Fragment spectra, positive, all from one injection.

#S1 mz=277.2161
79.055[44%] [C6H7+ loss of C12H22O2]; 81.034[41%] [C5H5O+ loss of C13H24O]; 81.070[76%] [C6H9+ loss of C12H20O2]; 83.050[15%] [C5H7O+ loss of C13H22O]; 83.086[17%] [C6H11+ loss of C12H18O2]; 91.055[25%] [C7H7+ loss of C11H22O2]; 93.070[76%] [C7H9+ loss of C11H20O2]; 95.050[41%] [C6H7O+ loss of C12H22O]; 95.086[53%] [C7H11+ loss of C11H18O2]; 97.102[11%] [C7H13+ loss of C11H16O2]; 105.070[35%] [C8H9+ loss of C10H20O2]; 107.086[51%] [C8H11+ loss of C10H18O2]; 109.065[12%] [C7H9O+ loss of C11H20O]; 109.102[34%] [C8H13+ loss of C10H16O2]; 119.086[23%] [C9H11+ loss of C9H18O2]; 121.101[34%]; 123.117[12%]; 125.096[11%] [C8H13O+ loss of C10H16O]; 133.101[32%] [C10H13+ loss of C8H16O2]; 135.117[27%] [C10H15+ loss of C8H14O2]; 147.117[27%] [C11H15+ loss of C7H14O2]; 149.132[22%] [C11H17+ loss of C7H12O2]; 151.112[51%] [C10H15O+ loss of C8H14O]; 161.132[25%] [C12H17+ loss of C6H12O2]; 165.127[20%] [C11H17O+ loss of C7H12O]; 179.143[13%] [C12H19O+ loss of C6H10O]; 235.169[19%] [C15H23O2+ loss of C3H6]; 277.216[100%] [precursor]
Result: Ion formula C18H29O2+; adduct and structure open. Confidence 1.00. Elutes at 5.3 min.

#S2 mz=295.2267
79.055[22%] [C6H7+]; 81.034[20%] [C5H5O+]; 81.070[35%] [C6H9+]; 83.050[10%] [C5H7O+]; 83.086[9%] [C6H11+]; 91.055[14%] [C7H7+]; 93.070[36%] [C7H9+]; 95.050[28%] [C6H7O+]; 95.086[20%] [C7H11+]; 99.081[11%] [C6H11O+ loss of C12H20O2]; 105.070[17%] [C8H9+ loss of C10H22O3]; 107.086[28%] [C8H11+ loss of C10H20O3]; 109.102[19%] [C8H13+ loss of C10H18O3]; 119.086[14%] [C9H11+ loss of C9H20O3]; 121.101[15%]; 125.096[11%] [C8H13O+ loss of C10H18O2]; 133.101[23%] [C10H13+ loss of C8H18O3]; 135.117[16%] [C10H15+ loss of C8H16O3]; 147.117[19%] [C11H15+ loss of C7H16O3]; 149.132[13%] [C11H17+ loss of C7H14O3]; 151.112[63%] [C10H15O+ loss of C8H16O2]; 161.132[21%] [C12H17+ loss of C6H14O3]; 165.127[11%] [C11H17O+ loss of C7H14O2]; 179.143[15%] [C12H19O+ loss of C6H12O2]; 231.211[12%] [C17H27+ loss of CH2O2 + H2O]; 259.206[11%] [C18H27O+ loss of 2 H2O]; 277.216[100%] [C18H29O2+ loss of H2O]; 278.219[25%]
Result: Ion formula C18H31O3+; adduct and structure open. Class: Fatty Acyls. Confidence 1.00. Elutes at 5.3 min.

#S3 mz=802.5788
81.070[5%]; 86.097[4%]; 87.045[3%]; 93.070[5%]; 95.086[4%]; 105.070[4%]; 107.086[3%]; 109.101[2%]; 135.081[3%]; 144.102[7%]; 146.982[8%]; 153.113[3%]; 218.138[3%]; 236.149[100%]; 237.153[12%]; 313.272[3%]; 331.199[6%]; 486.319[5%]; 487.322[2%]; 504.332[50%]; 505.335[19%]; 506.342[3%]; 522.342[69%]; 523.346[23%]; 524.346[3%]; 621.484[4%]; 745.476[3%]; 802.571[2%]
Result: Not annotated. Elutes at 6.4 min.

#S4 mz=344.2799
79.055[35%] [C6H7+]; 81.070[92%] [C6H9+]; 83.086[36%] [C6H11+]; 91.055[28%] [C7H7+]; 93.070[72%] [C7H9+]; 95.086[72%] [C7H11+]; 97.102[29%] [C7H13+]; 99.081[28%] [C6H11O+]; 105.070[41%] [C8H9+]; 107.086[50%] [C8H11+]; 109.102[100%] [C8H13+]; 119.086[39%] [C9H11+]; 121.101[45%]; 125.096[28%] [C8H13O+]; 130.065[69%]; 133.101[37%] [C10H13+]; 135.117[39%] [C10H15+]; 137.098[23%]; 139.112[38%] [C9H15O+]; 147.117[29%] [C11H15+ loss of C8H23NO4]; 149.133[48%] [C11H17+ loss of C8H21NO4]; 155.107[33%] [C9H15O2+ loss of C10H23NO2]; 161.133[33%] [C12H17+ loss of C7H21NO4]; 173.117[98%] [C9H17O3+ loss of C10H21NO]; 259.206[22%] [C18H27O+ loss of CH11NO3]; 277.216[98%] [C18H29O2+ loss of CH9NO2]; 278.220[23%]; 309.242[27%] [C19H33O3+ loss of H2O + NH3]
Result: Ion formula C19H38NO4+; adduct and structure open. Confidence 1.00. Elutes at 5.4 min.

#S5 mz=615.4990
79.055[12%] [C6H7+]; 81.070[30%] [C6H9+]; 83.087[13%]; 93.070[19%] [C7H9+]; 95.086[33%] [C7H11+]; 97.102[10%] [C7H13+]; 105.070[12%] [C8H9+]; 107.086[17%] [C8H11+]; 109.102[18%] [C8H13+]; 119.086[19%] [C9H11+]; 121.101[20%]; 123.117[8%]; 131.086[11%] [C10H11+]; 133.101[13%] [C10H13+]; 135.117[15%] [C10H15+]; 145.101[14%] [C11H13+]; 147.119[10%]; 149.133[9%] [C11H17+]; 159.117[10%] [C12H15+]; 161.133[11%] [C12H17+]; 163.148[7%] [C12H19+]; 173.132[10%] [C13H17+]; 175.151[13%]; 187.149[7%] [C14H19+]; 523.451[8%] [C36H59O2+ loss of C3H8O3]; 597.490[14%] [C39H65O4+ loss of H2O]; 598.492[7%]; 615.500[100%] [precursor]
Result: Ion formula C39H67O5+; adduct and structure open. Confidence 0.99. Elutes at 6.4 min.

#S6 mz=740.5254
79.056[9%]; 81.071[46%] [C6H9+]; 83.086[9%] [C6H11+]; 89.061[6%]; 91.055[8%] [C7H7+]; 93.070[15%] [C7H9+]; 95.086[43%] [C7H11+]; 97.102[7%] [C7H13+]; 105.070[13%] [C8H9+]; 107.086[10%] [C8H11+]; 109.102[24%] [C8H13+]; 119.086[6%] [C9H11+]; 121.101[12%]; 123.117[13%]; 133.103[8%]; 135.119[6%]; 147.119[5%]; 149.135[5%]; 151.100[6%]; 151.114[6%]; 184.073[10%] [C5H15NO4P+]; 263.241[9%]; 293.211[11%] [C18H29O3+]; 306.279[8%] [C20H36NO+]; 337.280[5%]; 599.504[100%] [C39H67O4+ loss of C2H8NO4P]; 600.507[52%]; 601.512[11%]
Result: Ion formula C41H75NO8P+; adduct and structure open. Confidence 1.00. Elutes at 6.1 min.

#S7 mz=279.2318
79.055[8%] [C6H7+]; 81.070[100%] [C6H9+ loss of C12H22O2]; 82.075[6%]; 83.086[10%] [C6H11+ loss of C12H20O2]; 93.071[12%] [C7H9+ loss of C11H22O2]; 95.086[98%] [C7H11+ loss of C11H20O2]; 96.089[8%]; 97.102[8%] [C7H13+ loss of C11H18O2]; 107.086[12%] [C8H11+ loss of C10H20O2]; 109.102[36%] [C8H13+ loss of C10H18O2]; 121.102[8%]; 123.117[30%]; 131.086[8%] [C10H11+ loss of C8H20O2]; 133.103[6%]; 135.119[10%]; 137.133[18%] [C10H17+ loss of C8H14O2]; 147.118[6%]; 149.023[39%]; 149.135[8%]; 151.150[7%]; 159.119[6%]; 161.135[6%]; 172.097[10%]; 173.132[11%]; 195.141[6%]; 209.157[6%]; 240.088[5%]; 279.232[33%] [precursor]
Result: Ion formula C18H31O2+; adduct and structure open. Confidence 1.00. Elutes at 7.0 min.

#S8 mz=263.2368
79.055[15%] [C6H7+ loss of C12H24O]; 81.070[70%] [C6H9+ loss of C12H22O]; 83.086[30%] [C6H11+ loss of C12H20O]; 91.055[11%] [C7H7+ loss of C11H24O]; 93.070[23%] [C7H9+ loss of C11H22O]; 95.086[76%] [C7H11+ loss of C11H20O]; 97.102[26%] [C7H13+ loss of C11H18O]; 105.070[14%] [C8H9+ loss of C10H22O]; 107.086[29%] [C8H11+ loss of C10H20O]; 109.102[60%] [C8H13+ loss of C10H18O]; 119.086[16%] [C9H11+ loss of C9H20O]; 121.101[38%]; 123.117[29%]; 133.101[25%] [C10H13+ loss of C8H18O]; 135.117[34%] [C10H15+ loss of C8H16O]; 137.134[11%]; 141.127[10%] [C9H17O+ loss of C9H14]; 147.117[19%] [C11H15+ loss of C7H16O]; 149.133[24%] [C11H17+ loss of C7H14O]; 151.150[10%]; 161.132[16%] [C12H17+ loss of C6H14O]; 163.148[18%] [C12H19+ loss of C6H12O]; 165.164[10%] [C12H21+ loss of C6H10O]; 175.148[13%] [C13H19+ loss of C5H12O]; 245.226[60%] [C18H29+ loss of H2O]; 246.234[15%] [C18H30+•]; 247.242[25%]; 263.237[100%] [precursor]
Result: Ion formula C18H31O+; adduct and structure open. Class: Fatty Acyls. Confidence 1.00. Elutes at 5.5 min.

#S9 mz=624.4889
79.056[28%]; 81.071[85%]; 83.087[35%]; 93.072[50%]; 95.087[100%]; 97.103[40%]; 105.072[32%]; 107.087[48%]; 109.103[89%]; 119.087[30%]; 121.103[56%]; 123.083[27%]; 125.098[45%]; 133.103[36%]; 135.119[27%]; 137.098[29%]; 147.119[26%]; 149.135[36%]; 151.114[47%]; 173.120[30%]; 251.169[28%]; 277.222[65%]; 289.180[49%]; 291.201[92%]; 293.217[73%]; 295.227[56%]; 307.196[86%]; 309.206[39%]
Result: No annotation. Elutes at 6.1 min.

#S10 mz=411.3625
81.070[72%] [C6H9+]; 83.087[24%]; 93.070[31%] [C7H9+]; 95.086[100%] [C7H11+]; 97.103[21%]; 105.070[40%] [C8H9+]; 107.086[59%] [C8H11+]; 109.102[75%] [C8H13+]; 119.086[54%] [C9H11+]; 121.101[45%]; 123.117[61%]; 133.101[50%] [C10H13+]; 135.119[47%]; 145.101[30%] [C11H13+]; 147.117[54%] [C11H15+]; 149.133[61%] [C11H17+]; 159.117[58%] [C12H15+]; 161.132[65%] [C12H17+]; 163.148[44%] [C12H19+]; 173.133[48%] [C13H17+]; 175.148[89%] [C13H19+]; 187.148[25%] [C14H19+]; 213.164[24%] [C16H21+ loss of C13H26O]; 217.195[26%] [C16H25+ loss of C13H22O]; 393.352[47%] [C29H45+ loss of H2O]; 394.355[23%]; 395.376[40%]; 411.363[39%] [precursor]
Result: Ion formula C29H47O+; adduct and structure open. Confidence 0.99. Elutes at 6.3 min.

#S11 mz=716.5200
79.055[7%] [C6H7+]; 81.070[32%] [C6H9+]; 83.086[14%] [C6H11+]; 85.102[10%] [C6H13+]; 89.060[6%]; 93.070[10%] [C7H9+]; 95.086[34%] [C7H11+]; 97.102[9%] [C7H13+]; 105.070[9%] [C8H9+]; 107.087[7%]; 109.102[24%] [C8H13+]; 121.101[7%]; 123.117[10%]; 133.086[6%]; 133.101[6%] [C10H13+]; 135.119[6%]; 137.133[5%] [C10H17+]; 184.073[5%] [C5H15NO4P+]; 239.237[4%] [C16H31O+]; 263.237[5%] [C18H31O+]; 277.216[7%] [C18H29O2+]; 306.285[6%]; 317.208[7%]; 367.245[5%]; 423.272[5%]; 575.503[100%] [C37H67O4+ loss of C2H8NO4P]; 576.507[50%]; 577.512[10%]
Result: Ion formula C39H75NO8P+; adduct and structure open. Confidence 1.00. Elutes at 5.7 min.

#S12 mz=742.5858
79.056[3%]; 81.070[5%] [C6H9+]; 91.056[3%]; 93.070[5%] [C7H9+]; 94.066[5%] [C6H8N+]; 95.086[4%] [C7H11+]; 96.081[2%]; 107.086[4%]; 109.102[3%]; 112.087[3%]; 119.086[4%]; 121.101[5%]; 133.103[2%]; 135.119[4%]; 184.074[2%]; 233.230[3%]; 245.226[4%]; 250.253[7%] [C17H32N+]; 262.253[100%] [C18H32N+]; 263.256[21%]; 280.263[7%] [C18H34NO+]; 300.289[3%]; 544.508[17%] [C36H66NO2+ loss of C6H14O7]; 545.512[8%]; 546.521[5%]; 562.519[10%] [C36H68NO3+ loss of C6H12O6]; 563.522[4%]; 724.569[2%]
Result: [M+H]+ of HexCer 36:2;O3, C42H79NO9. Confidence 0.97. Elutes at 6.8 min.

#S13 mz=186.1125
86.061[1%]; 87.045[90%] [C4H7O2+ loss of C5H9NO]; 88.022[2%]; 88.048[5%]; 100.076[5%] [C5H10NO+ loss of C4H6O2]; 101.060[100%] [C5H9O2+ loss of C4H7NO]; 102.064[6%]; 112.076[1%]; 116.952[2%]; 117.960[1%]; 118.968[2%]; 119.975[4%]; 121.966[2%]; 123.964[1%]; 126.091[2%]; 128.071[2%]; 134.962[1%]; 162.993[1%]; 165.008[3%]; 186.113[48%] [precursor]
Result: Ion formula C9H16NO3+; adduct and structure open. Confidence 0.99. Elutes at 6.5 min.

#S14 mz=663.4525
79.055[5%]; 81.070[10%]; 93.070[8%]; 95.086[9%]; 105.070[5%]; 107.086[7%]; 109.101[8%]; 119.086[5%]; 121.101[6%]; 133.101[6%]; 147.117[6%]; 275.201[6%]; 277.216[5%]; 293.211[6%]; 327.078[27%] [C18H16O4P+]; 328.081[5%]; 337.273[8%]; 383.140[47%] [C22H24O4P+]; 384.144[11%]; 439.203[65%] [C26H32O4P+]; 440.206[20%]; 495.266[100%] [C30H40O4P+ loss of C12H24]; 496.269[40%]; 551.328[47%] [C34H48O4P+ loss of C8H16]; 552.332[21%]; 607.391[28%] [C38H56O4P+ loss of C4H8]; 608.394[14%]; 663.458[9%] [precursor]
Result: [M+H]+ of C42H63O4P. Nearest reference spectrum Tris(2,4-di-tert-butylphenyl)phosphate, c1(OP(=O)(Oc2ccc(C(C)(C)C)cc2C(C)(C)C)Oc2ccc(C(C)(C)C)cc2C(C)(C)C)ccc(C(C)(C)C)cc1C(C)(C)C; the fit is partial, so an isomer is as likely. Elutes at 6.0 min.

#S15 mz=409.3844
81.070[94%] [C6H9+]; 83.086[32%] [C6H11+]; 93.070[26%] [C7H9+]; 95.086[100%] [C7H11+]; 97.102[20%] [C7H13+]; 105.070[18%] [C8H9+]; 107.086[38%] [C8H11+]; 109.101[80%] [C8H13+]; 119.086[24%] [C9H11+]; 121.101[57%]; 123.117[49%]; 133.101[30%] [C10H13+]; 135.117[44%] [C10H15+]; 137.133[32%] [C10H17+]; 147.117[28%] [C11H15+]; 149.133[41%] [C11H17+]; 159.117[20%] [C12H15+]; 161.135[30%]; 163.148[34%] [C12H19+]; 173.133[19%] [C13H17+]; 175.148[29%] [C13H19+]; 177.164[24%] [C13H21+]; 187.148[22%] [C14H19+]; 189.164[22%] [C14H21+]; 201.167[18%]; 215.179[22%] [C16H23+ loss of C14H26]; 217.198[18%]; 409.384[99%] [precursor]
Result: Ion formula C30H49+; adduct and structure open. Confidence 1.00. Elutes at 6.6 min.

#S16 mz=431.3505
81.070[6%] [C6H9+]; 83.086[5%] [C6H11+]; 85.102[7%] [C6H13+]; 95.086[7%] [C7H11+]; 97.102[4%]; 109.101[5%] [C8H13+]; 137.060[4%]; 151.075[24%] [C9H11O2+]; 155.070[10%] [C8H11O3+]; 161.060[4%]; 165.055[7%] [C9H9O3+]; 165.091[25%] [C10H13O2+]; 166.095[6%]; 167.070[100%] [C9H11O3+]; 168.074[12%]; 175.076[4%]; 177.091[6%] [C11H13O2+]; 179.070[6%] [C10H11O3+]; 181.086[5%] [C10H13O3+]; 189.091[9%] [C12H13O2+]; 191.107[4%] [C12H15O2+]; 193.086[13%] [C11H13O3+]; 203.107[7%] [C13H15O2+]; 207.102[15%] [C12H15O3+]; 217.123[5%] [C14H17O2+]; 221.117[7%] [C13H17O3+]; 413.338[4%]; 431.349[36%] [precursor]
Result: Ion formula C28H47O3+; adduct and structure open. Confidence 0.93. Elutes at 6.7 min.
Possible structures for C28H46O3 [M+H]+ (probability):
CC(=CCC1=C(O)C(C)=C(C)C(=O)C1=O)CCCC(C)CCCC(C)CCCC(C)C 0.12
CC1=C(C)C2=C(CCC(C)(CCCC(C)CCCC(C)CCCC(C)C)O2)C(=O)C1=O 0.03
Cc1c(O)cc2c(c1C)OC(C)(CCCC(C)CCCC(C)CCCC(C)C)CC2=O 0.03
none of these 0.82

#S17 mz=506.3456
75.045[2%]; 81.071[3%]; 87.045[3%]; 91.055[2%]; 93.070[3%]; 95.086[3%]; 102.055[2%]; 105.070[4%]; 107.086[3%]; 109.102[2%]; 119.086[4%] [C9H11+]; 131.071[2%]; 133.101[3%]; 144.102[9%] [C7H14NO2+]; 161.133[6%] [C12H17+]; 162.113[2%]; 175.148[2%]; 218.139[3%]; 236.149[100%] [C10H22NO5+]; 237.153[13%]; 313.188[2%]; 331.199[16%]; 332.203[3%]; 381.267[2%]; 444.348[2%]; 488.337[20%] [C29H46NO5+ loss of H2O]; 489.340[8%]; 506.345[84%] [precursor]
Result: Lipid: LDGTS 19:5 (C29H47NO6, [M+H]+). Elutes at 6.0 min.

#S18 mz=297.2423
79.055[15%] [C6H7+]; 81.070[73%] [C6H9+]; 83.086[23%] [C6H11+]; 91.055[11%] [C7H7+]; 93.070[22%] [C7H9+]; 95.086[70%] [C7H11+]; 97.102[25%] [C7H13+]; 99.081[75%] [C6H11O+ loss of C12H22O2]; 107.086[25%] [C8H11+ loss of C10H22O3]; 109.102[40%] [C8H13+ loss of C10H20O3]; 121.101[25%]; 123.117[22%]; 125.096[17%] [C8H13O+ loss of C10H20O2]; 135.117[28%] [C10H15+ loss of C8H18O3]; 137.132[14%] [C10H17+ loss of C8H16O3]; 147.117[56%] [C11H15+ loss of C7H18O3]; 149.133[11%] [C11H17+ loss of C7H16O3]; 153.127[19%] [C10H17O+ loss of C8H16O2]; 163.112[12%] [C11H15O+ loss of C7H18O2]; 163.148[19%] [C12H19+ loss of C6H14O3]; 165.127[24%] [C11H17O+ loss of C7H16O2]; 169.122[11%] [C10H17O2+ loss of C8H16O]; 173.133[11%]; 183.138[31%] [C11H19O2+ loss of C7H14O]; 243.211[21%] [C18H27+ loss of 3 H2O]; 261.221[35%] [C18H29O+ loss of 2 H2O]; 279.232[100%] [C18H31O2+ loss of H2O]; 280.235[26%]
Result: Ion formula C18H33O3+; adduct and structure open. Confidence 1.00. Elutes at 5.4 min.

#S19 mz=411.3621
79.055[4%]; 81.070[11%] [C6H9+]; 83.050[7%] [C5H7O+]; 83.086[15%] [C6H11+]; 95.086[13%] [C7H11+]; 97.065[100%] [C6H9O+]; 97.102[9%] [C7H13+]; 98.069[7%]; 107.086[6%] [C8H11+]; 109.065[97%] [C7H9O+]; 109.101[12%] [C8H13+]; 110.068[8%]; 111.117[5%] [C8H15+]; 121.102[6%]; 123.081[9%] [C8H11O+]; 123.117[6%]; 133.101[4%] [C10H13+]; 135.117[6%] [C10H15+]; 145.101[4%]; 147.117[5%] [C11H15+]; 149.132[5%] [C11H17+]; 159.117[6%] [C12H15+]; 161.132[4%]; 177.127[5%] [C12H17O+]; 295.242[4%]; 299.237[6%] [C21H31O+ loss of C8H16]; 313.253[9%] [C22H33O+ loss of C7H14]; 411.362[70%] [precursor]
Result: Likely formula C29H46O ([M+H]+, ion C29H47O+). Confidence 0.98. Elutes at 7.0 min.
Possible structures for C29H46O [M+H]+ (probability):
Stigmasta-4,22-dien-3-one, CCC(C=CC(C)C1CCC2C3CCC4=CC(=O)CCC4(C)C3CCC12C)C(C)C 0.21
C=C(CCC(C)C1CCC2C3CCC4=CC(=O)CCC4(C)C3CCC12C)C(C)CC 0.03
none of these 0.76

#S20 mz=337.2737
79.055[10%] [C6H7+]; 81.071[54%] [C6H9+]; 82.074[4%]; 83.086[22%] [C6H11+]; 91.055[8%] [C7H7+]; 93.070[16%] [C7H9+]; 95.086[52%] [C7H11+]; 96.089[4%]; 97.065[5%] [C6H9O+]; 97.102[14%] [C7H13+]; 105.070[7%] [C8H9+]; 107.086[12%] [C8H11+]; 109.102[28%] [C8H13+]; 111.117[3%] [C8H15+]; 119.086[8%] [C9H11+]; 121.101[12%]; 123.117[13%]; 133.101[9%] [C10H13+]; 135.117[7%] [C10H15+]; 137.133[5%] [C10H17+]; 147.117[7%] [C11H15+ loss of C10H22O3]; 149.133[5%] [C11H17+ loss of C10H20O3]; 161.133[5%] [C12H17+ loss of C9H20O3]; 163.148[4%] [C12H19+ loss of C9H18O3]; 175.148[5%] [C13H19+ loss of C8H18O3]; 245.226[4%] [C18H29+ loss of C3H8O3]; 263.237[7%] [C18H31O+ loss of C3H6O2]; 337.274[100%] [precursor]
Result: Ion formula C21H37O3+; adduct and structure open. Confidence 1.00. Elutes at 5.6 min.

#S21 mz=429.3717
81.071[15%] [C6H9+]; 83.086[5%] [C6H11+]; 85.102[4%]; 93.071[4%]; 95.086[13%] [C7H11+]; 97.102[5%] [C7H13+]; 107.086[5%] [C8H11+]; 109.102[6%] [C8H13+]; 111.118[5%]; 121.103[3%]; 123.119[4%]; 133.103[4%]; 135.119[4%]; 145.103[4%]; 147.117[5%] [C11H15+]; 149.134[3%]; 157.103[6%]; 159.117[7%] [C12H15+]; 161.134[3%]; 165.093[3%]; 171.119[3%]; 173.135[3%]; 175.112[10%] [C12H15O+]; 187.150[3%]; 393.350[5%]; 411.362[12%] [C29H47O+ loss of H2O]; 412.375[4%]; 429.372[100%] [precursor]
Result: Likely formula C29H48O2 ([M+H]+, ion C29H49O2+). Confidence 0.95. Elutes at 6.4 min.
Possible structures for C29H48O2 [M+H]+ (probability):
CCC(CCC(C)C1CCC2C3C(=O)C=C4CC(O)CCC4(C)C3CCC12C)C(C)C 0.46
Stigmastane-3,6-dione, CCC(CCC(C)C1CCC2C3CC(=O)C4CC(=O)CCC4(C)C3CCC12C)C(C)C 0.08
CCC(CCC(C)C1CCC2C3C(C=O)=C4CC(O)CCC4(C)C3CCC12C)C(C)C 0.04
CCC(CCC(C)C1CCC2C3C(=O)C(=O)C4CCCCC4(C)C3CCC12C)C(C)C 0.03
none of these 0.39

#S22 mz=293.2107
79.055[4%]; 81.034[5%] [C5H5O+]; 81.070[7%] [C6H9+]; 91.055[4%] [C7H7+]; 93.070[7%] [C7H9+]; 95.050[9%] [C6H7O+ loss of C12H22O2]; 95.086[8%] [C7H11+ loss of C11H18O3]; 99.081[10%] [C6H11O+ loss of C12H18O2]; 105.070[3%]; 107.086[4%] [C8H11+ loss of C10H18O3]; 109.102[5%] [C8H13+ loss of C10H16O3]; 119.086[5%] [C9H11+ loss of C9H18O3]; 121.101[5%]; 131.086[2%]; 133.101[5%] [C10H13+ loss of C8H16O3]; 135.117[4%]; 137.096[4%] [C9H13O+ loss of C9H16O2]; 141.091[3%]; 147.117[2%]; 151.112[100%] [C10H15O+ loss of C8H14O2]; 152.115[12%]; 159.117[4%]; 161.096[3%]; 165.127[3%]; 177.127[10%] [C12H17O+ loss of C6H12O2]; 275.200[5%] [C18H27O2+ loss of H2O]; 277.216[15%]; 293.211[27%] [precursor]
Result: Ion formula C18H29O3+; adduct and structure open. Confidence 1.00. Elutes at 6.1 min.

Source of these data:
Sample origin: Zea mays
Acquired on: Q-Exactive
Study design: Untargeted LC-MS/MS metabolomics of maize plants, with healthy and infected groups and a set of tissue-type samples. The design appears to compare healthy with infected plants.
Health: healthy
Method: Q-Exactive LC-MS/MS
Study: 3D-Maize I
Keywords: Maize, Metabolomics, LC-MS/MS
